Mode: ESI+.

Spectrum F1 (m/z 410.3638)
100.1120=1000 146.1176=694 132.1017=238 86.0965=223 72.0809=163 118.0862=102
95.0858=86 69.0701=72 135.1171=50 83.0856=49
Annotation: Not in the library, but it fragments like FA 18:1 amide of norvaline offset by +28.0313 = +C2H4. 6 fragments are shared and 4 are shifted. Likely C25H47NO3, observed as [M+H]+. Suggests C2H4 more (chain two carbons longer, or two methyls). The formula is firmer than the structure. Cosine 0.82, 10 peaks. Elutes at 8.7 min.
Peak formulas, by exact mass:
  69.0701 = C5H9+
  72.0809 = C4H10N+
  83.0856 = C6H11+
  86.0965 = C5H12N+
  95.0858 = C7H11+
  100.1120 = C6H14N+
  118.0862 = C5H12NO2+
  132.1017 = C6H14NO2+
  146.1176 = C7H16NO2+

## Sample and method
Source given for the study: environmental samples
Mass spectrometer: Q Exactive
Study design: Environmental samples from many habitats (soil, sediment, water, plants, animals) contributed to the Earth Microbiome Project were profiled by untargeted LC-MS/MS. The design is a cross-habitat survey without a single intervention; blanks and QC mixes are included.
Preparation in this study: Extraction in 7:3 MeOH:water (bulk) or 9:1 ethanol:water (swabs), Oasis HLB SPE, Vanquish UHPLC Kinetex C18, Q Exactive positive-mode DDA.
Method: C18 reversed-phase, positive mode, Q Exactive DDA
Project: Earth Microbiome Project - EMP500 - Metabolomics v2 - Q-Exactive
